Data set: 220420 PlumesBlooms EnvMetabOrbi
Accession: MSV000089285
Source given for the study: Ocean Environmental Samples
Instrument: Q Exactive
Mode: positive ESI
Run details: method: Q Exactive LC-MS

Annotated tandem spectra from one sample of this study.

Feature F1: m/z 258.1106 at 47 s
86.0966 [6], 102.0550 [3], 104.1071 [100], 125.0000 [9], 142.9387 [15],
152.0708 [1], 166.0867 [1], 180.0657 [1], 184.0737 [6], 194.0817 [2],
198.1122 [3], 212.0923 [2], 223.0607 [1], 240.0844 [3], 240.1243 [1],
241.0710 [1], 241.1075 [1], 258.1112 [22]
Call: Ion formula C8H21NO6P+; adduct and structure open.
Annotated peaks: m/z 258.1112 precursor | m/z 184.0737 C5H15NO4P+ | m/z 125.0000 C2H6O4P+ | m/z 104.1071 C5H14NO+ | m/z 86.0966 C5H12N+

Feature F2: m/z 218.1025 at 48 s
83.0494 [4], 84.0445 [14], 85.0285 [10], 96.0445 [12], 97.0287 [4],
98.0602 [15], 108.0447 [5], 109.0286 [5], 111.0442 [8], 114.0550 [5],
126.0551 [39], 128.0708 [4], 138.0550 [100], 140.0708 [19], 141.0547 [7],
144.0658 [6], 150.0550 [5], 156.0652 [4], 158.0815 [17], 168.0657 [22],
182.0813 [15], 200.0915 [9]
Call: Ion formula C9H16NO5+; adduct and structure open. Class: Organooxygen compounds.
Annotated peaks: m/z 200.0915 C9H14NO4+ | m/z 182.0813 C9H12NO3+ | m/z 168.0657 C8H10NO3+ | m/z 158.0815 C7H12NO3+ | m/z 156.0652 C7H10NO3+ | m/z 150.0550 C8H8NO2+ | m/z 144.0658 C6H10NO3+ | m/z 141.0547 C7H9O3+ | m/z 140.0708 C7H10NO2+ | m/z 138.0550 C7H8NO2+ | m/z 128.0708 C6H10NO2+ | m/z 126.0551 C6H8NO2+ | m/z 114.0550 C5H8NO2+ | m/z 111.0442 C6H7O2+ | m/z 109.0286 C6H5O2+ | m/z 108.0447 C6H6NO+ | m/z 98.0602 C5H8NO+ | m/z 97.0287 C5H5O2+ | m/z 96.0445 C5H6NO+ | m/z 85.0285 C4H5O2+ | m/z 84.0445 C4H6NO+ | m/z 83.0494 C5H7O+

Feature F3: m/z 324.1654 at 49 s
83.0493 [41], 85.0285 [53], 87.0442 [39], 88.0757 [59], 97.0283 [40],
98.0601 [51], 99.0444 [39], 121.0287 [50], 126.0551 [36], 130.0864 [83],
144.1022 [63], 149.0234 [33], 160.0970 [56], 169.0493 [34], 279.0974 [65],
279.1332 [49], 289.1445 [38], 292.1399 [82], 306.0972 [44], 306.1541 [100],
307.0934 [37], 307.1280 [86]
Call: C13H26NO8+; most likely C13H25NO8 as [M+H]+. No structure assigned.
Annotated peaks: m/z 306.1541 C13H24NO7+ | m/z 292.1399 C12H22NO7+ | m/z 169.0493 C8H9O4+ | m/z 160.0970 C7H14NO3+ | m/z 149.0234 C8H5O3+ | m/z 144.1022 C7H14NO2+ | m/z 130.0864 C6H12NO2+ | m/z 126.0551 C6H8NO2+ | m/z 121.0287 C7H5O2+ | m/z 99.0444 C5H7O2+ | m/z 98.0601 C5H8NO+ | m/z 97.0283 C5H5O2+ | m/z 88.0757 C4H10NO+ | m/z 87.0442 C4H7O2+ | m/z 85.0285 C4H5O2+ | m/z 83.0493 C5H7O+

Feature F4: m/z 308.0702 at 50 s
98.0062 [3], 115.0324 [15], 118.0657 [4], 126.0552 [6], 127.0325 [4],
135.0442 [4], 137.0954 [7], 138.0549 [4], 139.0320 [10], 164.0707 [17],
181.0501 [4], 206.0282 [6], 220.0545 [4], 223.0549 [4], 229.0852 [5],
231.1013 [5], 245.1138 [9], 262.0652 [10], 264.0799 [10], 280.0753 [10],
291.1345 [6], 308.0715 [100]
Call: C13H14N3O4S+; most likely C13H13N3O4S as [M+H]+. No structure assigned.
Annotated peaks: m/z 308.0715 precursor | m/z 280.0753 C12H14N3O3S+ | m/z 264.0799 C12H14N3O2S+ | m/z 262.0652 C12H12N3O2S+ | m/z 231.1013 C12H13N3O2+• | m/z 229.0852 C12H11N3O2+• | m/z 220.0545 C10H10N3OS+ | m/z 206.0282 C10H8NO2S+ | m/z 181.0501 C9H9O4+ | m/z 164.0707 C9H10NO2+ | m/z 139.0320 C6H7N2S+ | m/z 138.0549 C7H8NO2+ | m/z 135.0442 C8H7O2+ | m/z 127.0325 C5H7N2S+ | m/z 126.0552 C6H8NO2+ | m/z 118.0657 C8H8N+ | m/z 115.0324 C4H7N2S+ | m/z 98.0062 C4H4NS+

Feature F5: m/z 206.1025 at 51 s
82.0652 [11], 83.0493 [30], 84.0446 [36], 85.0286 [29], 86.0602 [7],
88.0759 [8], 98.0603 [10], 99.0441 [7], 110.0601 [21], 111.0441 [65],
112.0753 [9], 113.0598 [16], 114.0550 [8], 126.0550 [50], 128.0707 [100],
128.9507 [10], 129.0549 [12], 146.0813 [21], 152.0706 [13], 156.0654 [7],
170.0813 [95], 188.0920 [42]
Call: C8H16NO5+; most likely C8H15NO5 as [M+H]+. No structure assigned.
Annotated peaks: m/z 188.0920 C8H14NO4+ | m/z 170.0813 C8H12NO3+ | m/z 156.0654 C7H10NO3+ | m/z 152.0706 C8H10NO2+ | m/z 146.0813 C6H12NO3+ | m/z 129.0549 C6H9O3+ | m/z 128.0707 C6H10NO2+ | m/z 126.0550 C6H8NO2+ | m/z 114.0550 C5H8NO2+ | m/z 113.0598 C6H9O2+ | m/z 112.0753 C6H10NO+ | m/z 111.0441 C6H7O2+ | m/z 110.0601 C6H8NO+ | m/z 99.0441 C5H7O2+ | m/z 98.0603 C5H8NO+ | m/z 88.0759 C4H10NO+ | m/z 86.0602 C4H8NO+ | m/z 85.0286 C4H5O2+ | m/z 84.0446 C4H6NO+ | m/z 83.0493 C5H7O+ | m/z 82.0652 C5H8N+

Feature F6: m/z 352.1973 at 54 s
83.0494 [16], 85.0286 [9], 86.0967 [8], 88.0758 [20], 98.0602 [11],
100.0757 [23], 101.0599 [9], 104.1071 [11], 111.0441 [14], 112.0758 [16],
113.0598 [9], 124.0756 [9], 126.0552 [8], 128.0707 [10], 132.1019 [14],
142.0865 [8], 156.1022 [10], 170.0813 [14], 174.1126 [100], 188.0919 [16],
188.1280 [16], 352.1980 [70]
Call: C15H30NO8+; most likely C15H29NO8 as [M+H]+. No structure assigned. Class: Organooxygen compounds.
Annotated peaks: m/z 352.1980 precursor | m/z 188.1280 C9H18NO3+ | m/z 188.0919 C8H14NO4+ | m/z 174.1126 C8H16NO3+ | m/z 170.0813 C8H12NO3+ | m/z 156.1022 C8H14NO2+ | m/z 142.0865 C7H12NO2+ | m/z 132.1019 C6H14NO2+ | m/z 128.0707 C6H10NO2+ | m/z 126.0552 C6H8NO2+ | m/z 124.0756 C7H10NO+ | m/z 113.0598 C6H9O2+ | m/z 112.0758 C6H10NO+ | m/z 111.0441 C6H7O2+ | m/z 104.1071 C5H14NO+ | m/z 101.0599 C5H9O2+ | m/z 100.0757 C5H10NO+ | m/z 98.0602 C5H8NO+ | m/z 88.0758 C4H10NO+ | m/z 86.0967 C5H12N+ | m/z 85.0286 C4H5O2+ | m/z 83.0494 C5H7O+

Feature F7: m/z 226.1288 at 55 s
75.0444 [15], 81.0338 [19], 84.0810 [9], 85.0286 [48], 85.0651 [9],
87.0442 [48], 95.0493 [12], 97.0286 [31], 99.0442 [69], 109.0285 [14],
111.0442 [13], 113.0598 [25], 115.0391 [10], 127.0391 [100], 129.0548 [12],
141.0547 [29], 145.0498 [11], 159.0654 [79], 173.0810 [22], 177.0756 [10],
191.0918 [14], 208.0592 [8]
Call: C8H20NO6+; most likely C8H16O6 as [M+NH4]+. No structure assigned. Class: Organooxygen compounds.
Annotated peaks: m/z 191.0918 C8H15O5+ | m/z 177.0756 C7H13O5+ | m/z 173.0810 C8H13O4+ | m/z 159.0654 C7H11O4+ | m/z 145.0498 C6H9O4+ | m/z 141.0547 C7H9O3+ | m/z 129.0548 C6H9O3+ | m/z 127.0391 C6H7O3+ | m/z 115.0391 C5H7O3+ | m/z 113.0598 C6H9O2+ | m/z 111.0442 C6H7O2+ | m/z 109.0285 C6H5O2+ | m/z 99.0442 C5H7O2+ | m/z 97.0286 C5H5O2+ | m/z 95.0493 C6H7O+ | m/z 87.0442 C4H7O2+ | m/z 85.0651 C5H9O+ | m/z 85.0286 C4H5O2+ | m/z 81.0338 C5H5O+ | m/z 75.0444 C3H7O2+

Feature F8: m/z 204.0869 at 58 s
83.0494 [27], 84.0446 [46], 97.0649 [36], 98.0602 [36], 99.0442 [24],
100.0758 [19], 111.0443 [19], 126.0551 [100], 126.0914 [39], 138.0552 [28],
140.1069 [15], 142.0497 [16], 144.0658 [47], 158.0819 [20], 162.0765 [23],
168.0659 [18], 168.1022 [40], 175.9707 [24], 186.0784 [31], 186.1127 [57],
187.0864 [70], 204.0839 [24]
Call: Ion formula C8H14NO5+; adduct and structure open.
Annotated peaks: m/z 168.0659 C8H10NO3+ | m/z 162.0765 C6H12NO4+ | m/z 158.0819 C7H12NO3+ | m/z 144.0658 C6H10NO3+ | m/z 142.0497 C6H8NO3+ | m/z 138.0552 C7H8NO2+ | m/z 126.0914 C7H12NO+ | m/z 126.0551 C6H8NO2+ | m/z 111.0443 C6H7O2+ | m/z 100.0758 C5H10NO+ | m/z 99.0442 C5H7O2+ | m/z 98.0602 C5H8NO+ | m/z 97.0649 C6H9O+ | m/z 84.0446 C4H6NO+ | m/z 83.0494 C5H7O+

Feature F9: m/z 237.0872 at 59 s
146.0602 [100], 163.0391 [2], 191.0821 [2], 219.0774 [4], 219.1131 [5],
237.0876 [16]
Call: Ion formula C11H13N2O4+; adduct and structure open.
Ranked candidates for C11H12N2O4 [M+H]+: 3-(3-hydroxy-2-oxo-2,3-dihydro-1H-indol-3-yl)-alanine, NC(CC1(O)C(=O)Nc2ccccc21)C(=O)O, p=34% | O=C(O)C(Cc1c[nH]c2ccc(O)cc12)NO, p=6% | Formylkynurenine, NC(CC(=O)c1ccccc1NC=O)C(=O)O, p=4% | other, p=56%
Annotated peaks: m/z 237.0876 precursor | m/z 146.0602 C9H8NO+

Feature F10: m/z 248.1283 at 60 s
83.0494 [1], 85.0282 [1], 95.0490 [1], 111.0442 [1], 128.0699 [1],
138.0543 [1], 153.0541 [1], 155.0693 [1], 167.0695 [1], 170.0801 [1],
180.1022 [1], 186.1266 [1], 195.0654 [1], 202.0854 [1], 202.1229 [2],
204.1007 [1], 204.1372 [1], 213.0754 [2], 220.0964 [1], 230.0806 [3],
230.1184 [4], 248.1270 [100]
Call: Ion formula C14H18NO3+; adduct and structure open.
Annotated peaks: m/z 248.1270 precursor | m/z 230.1184 C14H16NO2+ | m/z 220.0964 C12H14NO3+ | m/z 202.1229 C13H16NO+ | m/z 180.1022 C10H14NO2+ | m/z 167.0695 C9H11O3+ | m/z 153.0541 C8H9O3+ | m/z 138.0543 C7H8NO2+ | m/z 128.0699 C6H10NO2+ | m/z 111.0442 C6H7O2+ | m/z 95.0490 C6H7O+ | m/z 85.0282 C4H5O2+ | m/z 83.0494 C5H7O+

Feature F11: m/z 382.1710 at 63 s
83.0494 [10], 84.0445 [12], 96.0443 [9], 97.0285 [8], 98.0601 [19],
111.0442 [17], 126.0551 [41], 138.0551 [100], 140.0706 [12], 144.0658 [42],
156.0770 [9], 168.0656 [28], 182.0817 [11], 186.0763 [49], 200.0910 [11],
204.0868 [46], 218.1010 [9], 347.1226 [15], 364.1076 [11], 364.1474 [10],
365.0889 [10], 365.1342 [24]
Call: C15H28NO10+; most likely C15H27NO10 as [M+H]+. No structure assigned. Class: Organooxygen compounds.
Annotated peaks: m/z 204.0868 C8H14NO5+ | m/z 200.0910 C9H14NO4+ | m/z 186.0763 C8H12NO4+ | m/z 182.0817 C9H12NO3+ | m/z 168.0656 C8H10NO3+ | m/z 144.0658 C6H10NO3+ | m/z 140.0706 C7H10NO2+ | m/z 138.0551 C7H8NO2+ | m/z 126.0551 C6H8NO2+ | m/z 111.0442 C6H7O2+ | m/z 98.0601 C5H8NO+ | m/z 97.0285 C5H5O2+ | m/z 96.0443 C5H6NO+ | m/z 84.0445 C4H6NO+ | m/z 83.0494 C5H7O+

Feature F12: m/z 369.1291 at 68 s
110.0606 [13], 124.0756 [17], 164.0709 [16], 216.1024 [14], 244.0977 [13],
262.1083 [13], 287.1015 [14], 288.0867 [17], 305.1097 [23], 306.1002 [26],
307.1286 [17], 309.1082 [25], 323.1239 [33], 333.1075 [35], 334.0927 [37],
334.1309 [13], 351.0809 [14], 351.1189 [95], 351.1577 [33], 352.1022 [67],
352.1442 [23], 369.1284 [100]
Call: Ion C16H21N2O8+; neutral C16H20N2O8, RDBE 8; structure open.
Annotated peaks: m/z 369.1284 precursor | m/z 352.1022 C16H18NO8+ | m/z 351.1189 C16H19N2O7+ | m/z 334.0927 C16H16NO7+ | m/z 323.1239 C15H19N2O6+ | m/z 309.1082 C14H17N2O6+ | m/z 307.1286 C15H19N2O5+ | m/z 288.0867 C15H14NO5+ | m/z 262.1083 C14H16NO4+ | m/z 244.0977 C14H14NO3+ | m/z 216.1024 C13H14NO2+ | m/z 164.0709 C9H10NO2+ | m/z 124.0756 C7H10NO+ | m/z 110.0606 C6H8NO+

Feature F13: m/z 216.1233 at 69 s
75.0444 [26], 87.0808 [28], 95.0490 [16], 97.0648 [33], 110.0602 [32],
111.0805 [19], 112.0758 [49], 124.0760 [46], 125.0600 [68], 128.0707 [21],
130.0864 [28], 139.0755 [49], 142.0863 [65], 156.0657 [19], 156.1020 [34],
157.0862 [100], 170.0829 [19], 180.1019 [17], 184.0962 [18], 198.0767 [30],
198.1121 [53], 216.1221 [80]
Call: Ion formula C10H18NO4+; adduct and structure open.
Annotated peaks: m/z 216.1221 precursor | m/z 198.1121 C10H16NO3+ | m/z 184.0962 C9H14NO3+ | m/z 180.1019 C10H14NO2+ | m/z 157.0862 C8H13O3+ | m/z 156.1020 C8H14NO2+ | m/z 156.0657 C7H10NO3+ | m/z 142.0863 C7H12NO2+ | m/z 139.0755 C8H11O2+ | m/z 130.0864 C6H12NO2+ | m/z 128.0707 C6H10NO2+ | m/z 125.0600 C7H9O2+ | m/z 124.0760 C7H10NO+ | m/z 112.0758 C6H10NO+ | m/z 111.0805 C7H11O+ | m/z 110.0602 C6H8NO+ | m/z 97.0648 C6H9O+ | m/z 95.0490 C6H7O+ | m/z 87.0808 C5H11O+ | m/z 75.0444 C3H7O2+

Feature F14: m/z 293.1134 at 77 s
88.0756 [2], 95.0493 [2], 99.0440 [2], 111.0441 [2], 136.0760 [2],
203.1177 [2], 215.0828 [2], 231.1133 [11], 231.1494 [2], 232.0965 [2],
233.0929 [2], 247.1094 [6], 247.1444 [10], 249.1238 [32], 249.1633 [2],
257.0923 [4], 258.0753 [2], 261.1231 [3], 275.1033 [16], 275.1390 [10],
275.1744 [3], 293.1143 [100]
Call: Ion formula C14H17N2O5+; adduct and structure open.
Annotated peaks: m/z 293.1143 precursor | m/z 275.1033 C14H15N2O4+ | m/z 257.0923 C14H13N2O3+ | m/z 249.1238 C13H17N2O3+ | m/z 233.0929 C12H13N2O3+ | m/z 232.0965 C13H14NO3+ | m/z 231.1133 C13H15N2O2+ | m/z 203.1177 C12H15N2O+ | m/z 136.0760 C8H10NO+ | m/z 111.0441 C6H7O2+ | m/z 99.0440 C5H7O2+ | m/z 95.0493 C6H7O+ | m/z 88.0756 C4H10NO+

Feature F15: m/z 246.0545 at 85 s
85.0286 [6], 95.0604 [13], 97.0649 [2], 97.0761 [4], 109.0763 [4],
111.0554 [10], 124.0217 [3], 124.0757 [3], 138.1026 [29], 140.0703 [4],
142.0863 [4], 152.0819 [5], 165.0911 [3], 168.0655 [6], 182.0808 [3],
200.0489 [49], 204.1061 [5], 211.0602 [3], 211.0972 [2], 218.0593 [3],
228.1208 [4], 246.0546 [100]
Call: Best ion formula, uncertain: C8H12N3O4S+.
Annotated peaks: m/z 246.0546 precursor | m/z 218.0593 C7H12N3O3S+ | m/z 200.0489 C7H10N3O2S+ | m/z 168.0655 C8H10NO3+ | m/z 152.0819 C7H10N3O+ | m/z 142.0863 C7H12NO2+ | m/z 140.0703 C7H10NO2+ | m/z 138.1026 C7H12N3+ | m/z 124.0757 C7H10NO+ | m/z 124.0217 C6H6NS+ | m/z 111.0554 C5H7N2O+ | m/z 109.0763 C6H9N2+ | m/z 97.0761 C5H9N2+ | m/z 95.0604 C5H7N2+ | m/z 85.0286 C4H5O2+

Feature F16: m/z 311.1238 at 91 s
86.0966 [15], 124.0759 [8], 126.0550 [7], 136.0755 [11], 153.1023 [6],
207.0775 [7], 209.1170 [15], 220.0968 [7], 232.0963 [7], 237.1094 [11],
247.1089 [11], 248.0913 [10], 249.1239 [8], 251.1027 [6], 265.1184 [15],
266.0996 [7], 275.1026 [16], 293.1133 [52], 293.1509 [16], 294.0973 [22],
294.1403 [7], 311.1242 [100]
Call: Ion formula C14H19N2O6+; adduct and structure open.
Annotated peaks: m/z 311.1242 precursor | m/z 294.0973 C14H16NO6+ | m/z 293.1133 C14H17N2O5+ | m/z 275.1026 C14H15N2O4+ | m/z 265.1184 C13H17N2O4+ | m/z 251.1027 C12H15N2O4+ | m/z 249.1239 C13H17N2O3+ | m/z 248.0913 C13H14NO4+ | m/z 247.1089 C13H15N2O3+ | m/z 232.0963 C13H14NO3+ | m/z 220.0968 C12H14NO3+ | m/z 209.1170 C12H17O3+ | m/z 207.0775 C10H11N2O3+ | m/z 153.1023 C8H13N2O+ | m/z 136.0755 C8H10NO+ | m/z 126.0550 C6H8NO2+ | m/z 124.0759 C7H10NO+ | m/z 86.0966 C5H12N+

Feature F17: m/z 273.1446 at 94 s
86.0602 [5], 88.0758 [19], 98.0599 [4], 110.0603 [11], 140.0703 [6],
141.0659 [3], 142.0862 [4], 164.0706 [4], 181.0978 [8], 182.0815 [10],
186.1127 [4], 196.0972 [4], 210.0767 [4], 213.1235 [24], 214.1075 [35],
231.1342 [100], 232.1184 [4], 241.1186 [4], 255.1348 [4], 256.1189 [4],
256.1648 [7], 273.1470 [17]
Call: Ion formula C12H21N2O5+; adduct and structure open.
Annotated peaks: m/z 273.1470 precursor | m/z 256.1189 C12H18NO5+ | m/z 255.1348 C12H19N2O4+ | m/z 241.1186 C11H17N2O4+ | m/z 231.1342 C10H19N2O4+ | m/z 214.1075 C10H16NO4+ | m/z 213.1235 C10H17N2O3+ | m/z 210.0767 C10H12NO4+ | m/z 196.0972 C10H14NO3+ | m/z 182.0815 C9H12NO3+ | m/z 181.0978 C9H13N2O2+ | m/z 140.0703 C7H10NO2+ | m/z 110.0603 C6H8NO+ | m/z 88.0758 C4H10NO+ | m/z 86.0602 C4H8NO+

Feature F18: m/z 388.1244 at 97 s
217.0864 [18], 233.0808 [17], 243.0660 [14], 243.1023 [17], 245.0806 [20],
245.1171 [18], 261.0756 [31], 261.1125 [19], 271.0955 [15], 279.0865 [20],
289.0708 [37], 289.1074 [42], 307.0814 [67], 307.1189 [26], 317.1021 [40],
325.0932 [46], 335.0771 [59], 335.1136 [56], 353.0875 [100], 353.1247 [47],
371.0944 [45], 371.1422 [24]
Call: C16H22NO10+; most likely C16H18O10 as [M+NH4]+. No structure assigned.
Annotated peaks: m/z 353.0875 C16H17O9+ | m/z 335.0771 C16H15O8+ | m/z 307.0814 C15H15O7+ | m/z 289.0708 C15H13O6+ | m/z 279.0865 C14H15O6+ | m/z 261.1125 C15H17O4+ | m/z 261.0756 C14H13O5+ | m/z 245.1171 C15H17O3+ | m/z 245.0806 C14H13O4+ | m/z 243.1023 C15H15O3+ | m/z 243.0660 C14H11O4+ | m/z 233.0808 C13H13O4+ | m/z 217.0864 C13H13O3+

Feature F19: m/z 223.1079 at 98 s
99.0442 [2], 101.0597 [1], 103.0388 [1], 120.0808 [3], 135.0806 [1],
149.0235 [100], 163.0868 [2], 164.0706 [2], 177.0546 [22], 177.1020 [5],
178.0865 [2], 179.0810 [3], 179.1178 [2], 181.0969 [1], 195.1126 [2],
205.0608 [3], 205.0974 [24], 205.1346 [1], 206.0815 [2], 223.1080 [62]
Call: C11H15N2O3+; most likely C11H14N2O3 as [M+H]+. No structure assigned.
Annotated peaks: m/z 223.1080 precursor | m/z 205.0974 C11H13N2O2+ | m/z 177.1020 C10H13N2O+ | m/z 177.0546 C10H9O3+ | m/z 149.0235 C8H5O3+

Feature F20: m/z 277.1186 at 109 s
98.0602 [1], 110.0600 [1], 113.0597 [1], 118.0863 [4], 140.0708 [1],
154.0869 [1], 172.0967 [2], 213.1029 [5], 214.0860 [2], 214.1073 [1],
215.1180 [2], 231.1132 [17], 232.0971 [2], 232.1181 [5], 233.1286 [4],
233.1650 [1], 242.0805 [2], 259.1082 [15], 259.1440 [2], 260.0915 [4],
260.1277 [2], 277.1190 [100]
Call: Ion formula C14H17N2O4+; adduct and structure open.
Annotated peaks: m/z 277.1190 precursor | m/z 260.0915 C14H14NO4+ | m/z 259.1082 C14H15N2O3+ | m/z 242.0805 C14H12NO3+ | m/z 233.1286 C13H17N2O2+ | m/z 232.0971 C13H14NO3+ | m/z 231.1132 C13H15N2O2+ | m/z 215.1180 C13H15N2O+ | m/z 214.0860 C13H12NO2+ | m/z 213.1029 C13H13N2O+ | m/z 172.0967 C8H14NO3+ | m/z 154.0869 C8H12NO2+ | m/z 140.0708 C7H10NO2+ | m/z 118.0863 C5H12NO2+ | m/z 113.0597 C6H9O2+ | m/z 110.0600 C6H8NO+ | m/z 98.0602 C5H8NO+

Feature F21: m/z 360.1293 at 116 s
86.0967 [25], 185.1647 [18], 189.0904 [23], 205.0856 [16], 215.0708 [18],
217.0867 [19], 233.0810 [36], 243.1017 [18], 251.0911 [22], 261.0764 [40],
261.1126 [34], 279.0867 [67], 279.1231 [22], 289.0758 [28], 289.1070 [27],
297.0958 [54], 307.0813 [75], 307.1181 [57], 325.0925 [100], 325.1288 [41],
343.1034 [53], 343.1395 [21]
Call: Ion formula C15H22NO9+; adduct and structure open.
Annotated peaks: m/z 343.1034 C15H19O9+ | m/z 325.0925 C15H17O8+ | m/z 307.0813 C15H15O7+ | m/z 279.0867 C14H15O6+ | m/z 261.0764 C14H13O5+ | m/z 251.0911 C13H15O5+ | m/z 233.0810 C13H13O4+ | m/z 217.0867 C13H13O3+ | m/z 215.0708 C13H11O3+ | m/z 205.0856 C12H13O3+ | m/z 189.0904 C12H13O2+

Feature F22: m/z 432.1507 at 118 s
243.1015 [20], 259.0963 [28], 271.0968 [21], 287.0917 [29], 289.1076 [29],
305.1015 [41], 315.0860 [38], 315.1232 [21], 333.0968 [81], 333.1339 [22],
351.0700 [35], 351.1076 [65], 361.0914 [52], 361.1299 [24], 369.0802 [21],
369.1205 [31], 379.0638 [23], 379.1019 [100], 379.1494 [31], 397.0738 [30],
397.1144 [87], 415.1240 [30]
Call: C18H26NO11+; most likely C18H22O11 as [M+NH4]+. No structure assigned.
Annotated peaks: m/z 415.1240 C18H23O11+ | m/z 397.1144 C18H21O10+ | m/z 379.1019 C18H19O9+ | m/z 361.0914 C18H17O8+ | m/z 351.1076 C17H19O8+ | m/z 333.0968 C17H17O7+ | m/z 315.0860 C17H15O6+ | m/z 305.1015 C16H17O6+ | m/z 289.1076 C16H17O5+ | m/z 287.0917 C16H15O5+ | m/z 271.0968 C16H15O4+ | m/z 259.0963 C15H15O4+ | m/z 243.1015 C15H15O3+

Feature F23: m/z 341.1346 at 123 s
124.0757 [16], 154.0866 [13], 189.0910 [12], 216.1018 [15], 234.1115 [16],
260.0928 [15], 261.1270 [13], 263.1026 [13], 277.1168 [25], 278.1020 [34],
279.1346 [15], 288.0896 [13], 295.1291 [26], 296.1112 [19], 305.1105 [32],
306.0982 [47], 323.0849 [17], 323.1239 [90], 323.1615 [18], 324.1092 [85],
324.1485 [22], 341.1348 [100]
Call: Ion formula C15H21N2O7+; adduct and structure open.
Annotated peaks: m/z 341.1348 precursor | m/z 323.1239 C15H19N2O6+ | m/z 306.0982 C15H16NO6+ | m/z 295.1291 C14H19N2O5+ | m/z 279.1346 C14H19N2O4+ | m/z 278.1020 C14H16NO5+ | m/z 263.1026 C13H15N2O4+ | m/z 260.0928 C14H14NO4+ | m/z 216.1018 C13H14NO2+ | m/z 189.0910 C12H13O2+ | m/z 154.0866 C8H12NO2+ | m/z 124.0757 C7H10NO+

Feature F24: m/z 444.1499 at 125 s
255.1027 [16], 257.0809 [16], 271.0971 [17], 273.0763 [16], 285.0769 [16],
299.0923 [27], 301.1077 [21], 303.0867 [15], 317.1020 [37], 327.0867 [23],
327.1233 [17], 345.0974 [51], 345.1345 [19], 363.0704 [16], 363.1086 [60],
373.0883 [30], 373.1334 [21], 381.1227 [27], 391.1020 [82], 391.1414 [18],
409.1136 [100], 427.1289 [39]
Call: C19H26NO11+; most likely C19H22O11 as [M+NH4]+. No structure assigned.
Annotated peaks: m/z 409.1136 C19H21O10+ | m/z 391.1020 C19H19O9+ | m/z 363.1086 C18H19O8+ | m/z 363.0704 C17H15O9+ | m/z 345.0974 C18H17O7+ | m/z 327.0867 C18H15O6+ | m/z 317.1020 C17H17O6+ | m/z 303.0867 C16H15O6+ | m/z 301.1077 C17H17O5+ | m/z 299.0923 C17H15O5+ | m/z 285.0769 C16H13O5+ | m/z 271.0971 C16H15O4+ | m/z 255.1027 C16H15O3+

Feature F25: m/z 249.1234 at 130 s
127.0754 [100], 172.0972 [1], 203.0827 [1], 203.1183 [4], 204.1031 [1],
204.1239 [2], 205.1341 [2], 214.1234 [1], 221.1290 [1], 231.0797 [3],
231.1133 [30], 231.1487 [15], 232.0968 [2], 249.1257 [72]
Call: No confident match or formula.
